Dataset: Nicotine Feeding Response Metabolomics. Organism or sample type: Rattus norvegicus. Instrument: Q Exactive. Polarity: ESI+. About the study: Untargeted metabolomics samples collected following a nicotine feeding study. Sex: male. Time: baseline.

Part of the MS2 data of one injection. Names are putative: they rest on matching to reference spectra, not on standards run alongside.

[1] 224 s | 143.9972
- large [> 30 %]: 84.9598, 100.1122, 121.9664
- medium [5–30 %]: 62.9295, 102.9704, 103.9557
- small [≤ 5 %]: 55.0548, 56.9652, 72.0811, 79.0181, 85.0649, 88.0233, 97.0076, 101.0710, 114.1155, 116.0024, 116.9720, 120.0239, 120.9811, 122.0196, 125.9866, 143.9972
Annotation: No annotation.

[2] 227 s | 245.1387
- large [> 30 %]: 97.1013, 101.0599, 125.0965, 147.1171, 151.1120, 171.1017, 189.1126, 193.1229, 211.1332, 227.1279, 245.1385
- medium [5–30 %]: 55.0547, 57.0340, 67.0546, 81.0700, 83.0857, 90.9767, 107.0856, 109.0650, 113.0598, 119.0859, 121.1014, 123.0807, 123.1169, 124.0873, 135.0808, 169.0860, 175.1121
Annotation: Tentative composition C12H21O5+. (p = 0.81).
Peaks:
m/z 55.0547 C4H7+
m/z 57.0340 C3H5O+
m/z 67.0546 C5H7+
m/z 81.0700 C6H9+
m/z 83.0857 C6H11+
m/z 97.1013 C7H13+
m/z 101.0599 C5H9O2+
m/z 107.0856 C8H11+
m/z 109.0650 C7H9O+
m/z 113.0598 C6H9O2+
m/z 119.0859 C9H11+
m/z 121.1014 C9H13+
m/z 123.0807 C8H11O+
m/z 123.1169 C9H15+
m/z 125.0965 C8H13O+
m/z 135.0808 C9H11O+
m/z 147.1171 C11H15+ loss of CH6O5
m/z 151.1120 C10H15O+ loss of C2H6O4
m/z 169.0860 C9H13O3+ loss of C3H8O2
m/z 171.1017 C9H15O3+ loss of C3H6O2
m/z 189.1126 C9H17O4+ loss of C3H4O
m/z 227.1279 C12H19O4+ loss of H2O
m/z 245.1385 precursor

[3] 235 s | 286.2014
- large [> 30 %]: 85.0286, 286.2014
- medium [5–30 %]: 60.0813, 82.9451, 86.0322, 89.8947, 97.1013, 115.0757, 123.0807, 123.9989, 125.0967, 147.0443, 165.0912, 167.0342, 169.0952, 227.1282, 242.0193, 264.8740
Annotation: Fragments are those of a acylcarnitine. Mass fits CAR 8:1, C15H27NO4, as [M+H]+.
Peaks:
m/z 60.0813 C3H10N+
m/z 85.0286 C4H5O2+
m/z 97.1013 C7H13+
m/z 115.0757 C6H11O2+
m/z 123.0807 C8H11O+
m/z 125.0967 C8H13O+
m/z 147.0443 C9H7O2+
m/z 227.1282 C12H19O4+ loss of C3H9N
m/z 286.2014 precursor

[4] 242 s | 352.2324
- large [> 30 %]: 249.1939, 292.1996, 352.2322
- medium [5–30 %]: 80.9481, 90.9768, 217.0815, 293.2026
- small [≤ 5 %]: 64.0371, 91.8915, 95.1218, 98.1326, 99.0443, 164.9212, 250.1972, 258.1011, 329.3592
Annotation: No confident match or formula.

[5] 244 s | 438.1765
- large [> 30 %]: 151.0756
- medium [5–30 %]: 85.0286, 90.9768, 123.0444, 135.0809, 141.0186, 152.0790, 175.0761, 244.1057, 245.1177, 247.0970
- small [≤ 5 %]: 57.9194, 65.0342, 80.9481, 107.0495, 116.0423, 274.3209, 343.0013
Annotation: Ion C21H28NO9+, likely [M+NH4]+ of C21H24O9; structure open. (p = 0.97).
Peaks:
m/z 85.0286 C4H5O2+
m/z 123.0444 C7H7O2+
m/z 135.0809 C9H11O+
m/z 141.0186 C6H5O4+
m/z 151.0756 C9H11O2+
m/z 175.0761 C11H11O2+
m/z 245.1177 C15H17O3+
m/z 247.0970 C14H15O4+

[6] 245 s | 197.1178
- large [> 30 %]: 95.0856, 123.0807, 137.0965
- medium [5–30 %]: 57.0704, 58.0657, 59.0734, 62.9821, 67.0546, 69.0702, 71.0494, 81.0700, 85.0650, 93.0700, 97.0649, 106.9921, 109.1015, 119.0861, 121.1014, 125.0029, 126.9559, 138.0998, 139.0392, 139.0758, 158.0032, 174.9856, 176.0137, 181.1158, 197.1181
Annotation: The ion is C11H17O3+. (p = 0.98).
Peaks:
m/z 57.0704 C4H9+
m/z 67.0546 C5H7+
m/z 69.0702 C5H9+
m/z 71.0494 C4H7O+
m/z 81.0700 C6H9+
m/z 85.0650 C5H9O+
m/z 93.0700 C7H9+
m/z 95.0856 C7H11+
m/z 97.0649 C6H9O+
m/z 109.1015 C8H13+ loss of C3H4O3
m/z 119.0861 C9H11+ loss of C2H6O3
m/z 121.1014 C9H13+ loss of C2H4O3
m/z 123.0807 C8H11O+ loss of C3H6O2
m/z 137.0965 C9H13O+ loss of C2H4O2
m/z 139.0392 C7H7O3+ loss of C4H10
m/z 139.0758 C8H11O2+ loss of C3H6O
m/z 197.1181 precursor

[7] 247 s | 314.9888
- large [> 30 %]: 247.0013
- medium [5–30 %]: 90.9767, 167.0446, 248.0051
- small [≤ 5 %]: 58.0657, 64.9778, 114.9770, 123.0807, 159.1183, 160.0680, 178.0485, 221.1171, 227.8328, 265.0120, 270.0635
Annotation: Unknown.

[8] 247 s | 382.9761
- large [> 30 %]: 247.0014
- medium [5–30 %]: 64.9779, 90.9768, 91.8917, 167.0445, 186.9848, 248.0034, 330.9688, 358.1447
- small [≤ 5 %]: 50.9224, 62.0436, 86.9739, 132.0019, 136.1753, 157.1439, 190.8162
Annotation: Not annotated.

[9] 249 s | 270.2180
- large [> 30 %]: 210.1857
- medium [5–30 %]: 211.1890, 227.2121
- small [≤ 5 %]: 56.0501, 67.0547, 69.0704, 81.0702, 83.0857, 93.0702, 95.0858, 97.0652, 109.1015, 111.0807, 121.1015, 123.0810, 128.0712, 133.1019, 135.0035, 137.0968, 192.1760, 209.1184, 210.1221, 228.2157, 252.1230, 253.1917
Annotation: Ion C14H28N3O2+, likely [M+H]+ of C14H27N3O2; structure open. (p = 0.90).
Peaks:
m/z 81.0702 C6H9+
m/z 95.0858 C7H11+
m/z 210.1857 C13H24NO+ loss of CH4N2O
m/z 227.2121 C13H27N2O+ loss of HNCO

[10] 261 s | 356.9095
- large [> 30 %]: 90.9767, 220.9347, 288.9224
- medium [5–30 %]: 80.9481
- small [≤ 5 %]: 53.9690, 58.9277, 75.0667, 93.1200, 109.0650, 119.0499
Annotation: Unknown.

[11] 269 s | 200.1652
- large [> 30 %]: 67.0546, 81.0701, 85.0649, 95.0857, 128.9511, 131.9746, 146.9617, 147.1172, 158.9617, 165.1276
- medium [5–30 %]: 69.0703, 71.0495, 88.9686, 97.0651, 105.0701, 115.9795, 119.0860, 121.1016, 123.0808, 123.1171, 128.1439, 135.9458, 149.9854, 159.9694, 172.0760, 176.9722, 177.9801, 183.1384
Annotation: The ion is C11H22NO2+. (p = 0.96).
Peaks:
m/z 67.0546 C5H7+
m/z 69.0703 C5H9+
m/z 71.0495 C4H7O+
m/z 81.0701 C6H9+
m/z 85.0649 C5H9O+
m/z 95.0857 C7H11+
m/z 97.0651 C6H9O+
m/z 105.0701 C8H9+ loss of C3H13NO2
m/z 119.0860 C9H11+ loss of C2H11NO2
m/z 121.1016 C9H13+ loss of C2H9NO2
m/z 123.0808 C8H11O+ loss of C3H11NO
m/z 123.1171 C9H15+ loss of C2H7NO2
m/z 147.1172 C11H15+ loss of 2 H2O + NH3
m/z 165.1276 C11H17O+ loss of H2O + NH3
m/z 183.1384 C11H19O2+ loss of NH3

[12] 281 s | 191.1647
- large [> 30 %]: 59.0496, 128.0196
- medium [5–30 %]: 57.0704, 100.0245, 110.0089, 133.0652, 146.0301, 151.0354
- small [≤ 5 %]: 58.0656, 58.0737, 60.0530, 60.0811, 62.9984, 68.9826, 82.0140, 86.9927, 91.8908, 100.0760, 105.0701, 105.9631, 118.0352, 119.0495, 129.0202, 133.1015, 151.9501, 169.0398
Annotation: Ion C10H23O3+, likely [M+H]+ of C10H22O3; structure open. Class: Organooxygen compounds. (p = 0.91).
Ranked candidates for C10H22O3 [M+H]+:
1-(1-butoxypropan-2-yloxy)propan-2-ol, CCCCOCC(C)OCC(C)O, p=0.27
2-(2-butoxypropoxy)propan-1-ol, CCCCOC(C)COC(C)CO, p=0.05
3-(3-butoxypropoxy)propan-1-ol, CCCCOCCCOCCCO (in silico), p=0.03
1-(2-butoxypropoxy)propan-2-ol, CCCCOC(C)COCC(C)O, p=0.03
other, p=0.62
Peaks:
m/z 57.0704 C4H9+
m/z 59.0496 C3H7O+

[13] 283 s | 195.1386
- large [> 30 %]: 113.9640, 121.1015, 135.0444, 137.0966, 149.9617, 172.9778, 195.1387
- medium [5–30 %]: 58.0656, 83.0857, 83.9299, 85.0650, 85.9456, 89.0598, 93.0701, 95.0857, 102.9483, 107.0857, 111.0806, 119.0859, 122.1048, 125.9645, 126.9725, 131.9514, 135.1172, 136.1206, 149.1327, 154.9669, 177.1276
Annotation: The ion is C12H19O2+. (p = 0.99).
Peaks:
m/z 83.0857 C6H11+
m/z 85.0650 C5H9O+
m/z 93.0701 C7H9+
m/z 95.0857 C7H11+
m/z 107.0857 C8H11+ loss of C4H8O2
m/z 111.0806 C7H11O+ loss of C5H8O
m/z 119.0859 C9H11+ loss of C3H8O2
m/z 121.1015 C9H13+ loss of C3H6O2
m/z 135.1172 C10H15+ loss of C2H4O2
m/z 137.0966 C9H13O+ loss of C3H6O
m/z 149.1327 C11H17+ loss of CH2O2
m/z 177.1276 C12H17O+ loss of H2O
m/z 195.1387 precursor

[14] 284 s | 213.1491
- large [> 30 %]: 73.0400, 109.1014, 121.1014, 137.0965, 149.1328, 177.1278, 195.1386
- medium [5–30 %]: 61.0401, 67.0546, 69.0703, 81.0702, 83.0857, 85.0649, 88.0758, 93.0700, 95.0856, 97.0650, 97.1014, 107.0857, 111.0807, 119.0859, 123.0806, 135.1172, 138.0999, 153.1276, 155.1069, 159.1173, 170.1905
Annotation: Ion C12H21O3+, likely [M+H]+ of C12H20O3; structure open. (p = 0.90).
Peaks:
m/z 67.0546 C5H7+
m/z 69.0703 C5H9+
m/z 81.0702 C6H9+
m/z 83.0857 C6H11+
m/z 85.0649 C5H9O+
m/z 93.0700 C7H9+
m/z 95.0856 C7H11+
m/z 97.0650 C6H9O+
m/z 97.1014 C7H13+
m/z 107.0857 C8H11+
m/z 109.1014 C8H13+
m/z 111.0807 C7H11O+
m/z 119.0859 C9H11+ loss of C3H10O3
m/z 121.1014 C9H13+ loss of C3H8O3
m/z 123.0806 C8H11O+ loss of C4H10O2
m/z 135.1172 C10H15+ loss of C2H6O3
m/z 137.0965 C9H13O+ loss of C3H8O2
m/z 149.1328 C11H17+ loss of CH2O2 + H2O
m/z 153.1276 C10H17O+ loss of C2H4O2
m/z 155.1069 C9H15O2+ loss of C3H6O
m/z 159.1173 C12H15+ loss of 3 H2O
m/z 177.1278 C12H17O+ loss of 2 H2O
m/z 195.1386 C12H19O2+ loss of H2O

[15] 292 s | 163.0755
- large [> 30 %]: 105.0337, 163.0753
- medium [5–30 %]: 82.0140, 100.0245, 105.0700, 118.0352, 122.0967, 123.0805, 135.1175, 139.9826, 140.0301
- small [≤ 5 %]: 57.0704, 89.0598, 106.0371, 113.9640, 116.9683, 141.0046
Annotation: The ion is C10H11O2+. (p = 1.00).
Ranked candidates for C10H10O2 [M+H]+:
Benzoylacetone, CC(=O)CC(=O)c1ccccc1, p=0.41
Allyl benzoate, C=CCOC(=O)c1ccccc1, p=0.10
other, p=0.49
Peaks:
m/z 105.0337 C7H5O+ loss of C3H6O
m/z 105.0700 C8H9+ loss of C2H2O2
m/z 163.0753 precursor

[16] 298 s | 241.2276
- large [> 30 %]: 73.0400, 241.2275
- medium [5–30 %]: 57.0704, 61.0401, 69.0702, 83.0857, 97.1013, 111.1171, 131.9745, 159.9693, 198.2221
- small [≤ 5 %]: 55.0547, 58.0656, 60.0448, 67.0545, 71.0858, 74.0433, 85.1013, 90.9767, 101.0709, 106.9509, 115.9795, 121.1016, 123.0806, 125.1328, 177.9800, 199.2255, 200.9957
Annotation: Ion C14H29N2O+, likely [M+H]+ of C14H28N2O; structure open. (p = 0.88).
Ranked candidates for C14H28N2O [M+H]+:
4-undecylimidazolidin-2-one, CCCCCCCCCCCC1CNC(=O)N1, p=0.08
5,5-dipentyl-1,3-diazinan-2-one, CCCCCC1(CCCCC)CNC(=O)NC1, p=0.07
4,5,6-tri(propan-2-yl)-1,3-diazepan-2-one, CC(C)C1CNC(=O)NC(C(C)C)C1C(C)C, p=0.04
CCCCCC1(CCCCC)CCNC(=O)N1 (in silico), p=0.03
other, p=0.78
Peaks:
m/z 55.0547 C4H7+
m/z 57.0704 C4H9+
m/z 69.0702 C5H9+
m/z 73.0400 C2H5N2O+
m/z 83.0857 C6H11+
m/z 97.1013 C7H13+
m/z 111.1171 C8H15+
m/z 198.2221 C13H28N+ loss of HNCO
m/z 241.2275 precursor

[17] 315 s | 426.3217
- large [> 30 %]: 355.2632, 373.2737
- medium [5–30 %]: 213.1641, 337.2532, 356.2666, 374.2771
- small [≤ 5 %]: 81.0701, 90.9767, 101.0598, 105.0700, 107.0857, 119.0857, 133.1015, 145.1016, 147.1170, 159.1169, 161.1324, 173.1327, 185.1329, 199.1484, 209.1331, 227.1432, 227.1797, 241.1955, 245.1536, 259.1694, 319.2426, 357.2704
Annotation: Neutral formula C24H40O5 ([M+NH4]+); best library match cholic acid, SMILES CC(CCC(=O)O)C1CCC2C3C(O)CC4CC(O)CCC4(C)C3CC(O)C12C. Compound class: Lipids and lipid-like molecules / Steroids and steroid derivatives.
Peaks:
m/z 81.0701 C6H9+
m/z 101.0598 C5H9O2+
m/z 105.0700 C8H9+
m/z 107.0857 C8H11+
m/z 119.0857 C9H11+
m/z 133.1015 C10H13+
m/z 145.1016 C11H13+
m/z 147.1170 C11H15+
m/z 159.1169 C12H15+
m/z 161.1324 C12H17+
m/z 173.1327 C13H17+
m/z 185.1329 C14H17+
m/z 199.1484 C15H19+
m/z 209.1331 C16H17+
m/z 213.1641 C16H21+
m/z 227.1432 C16H19O+
m/z 227.1797 C17H23+
m/z 337.2532 C24H33O+ loss of H11NO4
m/z 355.2632 C24H35O2+ loss of H9NO3
m/z 373.2737 C24H37O3+ loss of 2 H2O + NH3

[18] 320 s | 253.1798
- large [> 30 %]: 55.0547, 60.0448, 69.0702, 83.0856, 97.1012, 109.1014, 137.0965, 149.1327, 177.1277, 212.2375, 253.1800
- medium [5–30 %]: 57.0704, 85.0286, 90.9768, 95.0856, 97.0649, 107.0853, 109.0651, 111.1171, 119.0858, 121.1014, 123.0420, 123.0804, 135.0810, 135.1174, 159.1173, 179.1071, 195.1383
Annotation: The ion is C15H25O3+. (p = 0.97).
Peaks:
m/z 55.0547 C4H7+
m/z 57.0704 C4H9+
m/z 69.0702 C5H9+
m/z 83.0856 C6H11+
m/z 85.0286 C4H5O2+
m/z 95.0856 C7H11+
m/z 97.0649 C6H9O+
m/z 97.1012 C7H13+
m/z 107.0853 C8H11+
m/z 109.0651 C7H9O+
m/z 109.1014 C8H13+
m/z 111.1171 C8H15+
m/z 119.0858 C9H11+
m/z 121.1014 C9H13+
m/z 123.0804 C8H11O+
m/z 135.0810 C9H11O+
m/z 135.1174 C10H15+
m/z 137.0965 C9H13O+
m/z 149.1327 C11H17+
m/z 159.1173 C12H15+ loss of C3H10O3
m/z 177.1277 C12H17O+ loss of C3H8O2
m/z 179.1071 C11H15O2+ loss of C4H10O
m/z 195.1383 C12H19O2+ loss of C3H6O
m/z 253.1800 precursor

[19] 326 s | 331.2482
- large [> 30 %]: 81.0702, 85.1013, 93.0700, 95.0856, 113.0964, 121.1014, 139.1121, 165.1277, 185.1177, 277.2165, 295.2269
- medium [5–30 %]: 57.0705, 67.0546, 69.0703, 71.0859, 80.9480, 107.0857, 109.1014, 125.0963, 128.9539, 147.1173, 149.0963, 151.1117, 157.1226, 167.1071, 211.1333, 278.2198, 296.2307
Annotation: Ion C18H35O5+, likely [M+H]+ of C18H34O5; structure open. (p = 0.96).
Peaks:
m/z 57.0705 C4H9+
m/z 67.0546 C5H7+
m/z 69.0703 C5H9+
m/z 71.0859 C5H11+
m/z 81.0702 C6H9+
m/z 85.1013 C6H13+
m/z 93.0700 C7H9+
m/z 95.0856 C7H11+
m/z 107.0857 C8H11+
m/z 109.1014 C8H13+
m/z 113.0964 C7H13O+
m/z 121.1014 C9H13+
m/z 125.0963 C8H13O+
m/z 139.1121 C9H15O+
m/z 147.1173 C11H15+
m/z 149.0963 C10H13O+
m/z 151.1117 C10H15O+
m/z 157.1226 C9H17O2+
m/z 165.1277 C11H17O+
m/z 167.1071 C10H15O2+
m/z 185.1177 C10H17O3+
m/z 277.2165 C18H29O2+ loss of 3 H2O
m/z 295.2269 C18H31O3+ loss of 2 H2O

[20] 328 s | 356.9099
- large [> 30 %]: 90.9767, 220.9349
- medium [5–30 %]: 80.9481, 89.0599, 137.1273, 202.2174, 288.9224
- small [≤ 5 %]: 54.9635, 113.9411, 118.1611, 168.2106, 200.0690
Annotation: No confident match or formula.

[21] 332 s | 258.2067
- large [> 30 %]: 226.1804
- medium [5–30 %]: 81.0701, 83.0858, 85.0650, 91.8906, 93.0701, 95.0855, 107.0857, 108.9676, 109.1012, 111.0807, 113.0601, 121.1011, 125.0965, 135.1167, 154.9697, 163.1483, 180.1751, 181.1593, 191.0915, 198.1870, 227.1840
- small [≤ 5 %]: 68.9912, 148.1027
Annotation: Ion C14H28NO3+, likely [M+H]+ of C14H27NO3; structure open. Class: Fatty Acyls. (p = 0.94).
Ranked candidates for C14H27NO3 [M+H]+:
COC(=O)CCCCCCCCCCCC(N)=O (in silico), p=0.09
14-amino-14-oxotetradecanoic acid, NC(=O)CCCCCCCCCCCCC(=O)O (in silico), p=0.03
other, p=0.88
Peaks:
m/z 81.0701 C6H9+
m/z 83.0858 C6H11+
m/z 85.0650 C5H9O+
m/z 93.0701 C7H9+
m/z 95.0855 C7H11+
m/z 107.0857 C8H11+
m/z 109.1012 C8H13+
m/z 111.0807 C7H11O+
m/z 113.0601 C6H9O2+
m/z 121.1011 C9H13+
m/z 125.0965 C8H13O+
m/z 135.1167 C10H15+
m/z 163.1483 C12H19+ loss of C2H9NO3
m/z 180.1751 C12H22N+ loss of C2H6O3
m/z 181.1593 C12H21O+ loss of C2H7NO2
m/z 226.1804 C13H24NO2+ loss of CH4O

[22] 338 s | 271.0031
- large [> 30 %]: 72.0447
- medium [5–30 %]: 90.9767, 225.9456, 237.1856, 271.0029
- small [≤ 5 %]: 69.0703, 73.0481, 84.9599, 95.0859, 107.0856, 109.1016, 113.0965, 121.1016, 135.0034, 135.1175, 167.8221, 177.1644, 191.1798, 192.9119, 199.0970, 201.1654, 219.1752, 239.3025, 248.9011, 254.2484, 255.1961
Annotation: Ion C10H11N2OS3+, likely [M+H]+ of C10H10N2OS3; structure open. Class: Benzothiazoles. (p = 0.91).
Ranked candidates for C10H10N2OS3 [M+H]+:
CN(C)C(=O)SSc1nc2ccccc2s1 (in silico), p=0.20
other, p=0.80
Peaks:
m/z 72.0447 C3H6NO+
m/z 271.0029 precursor
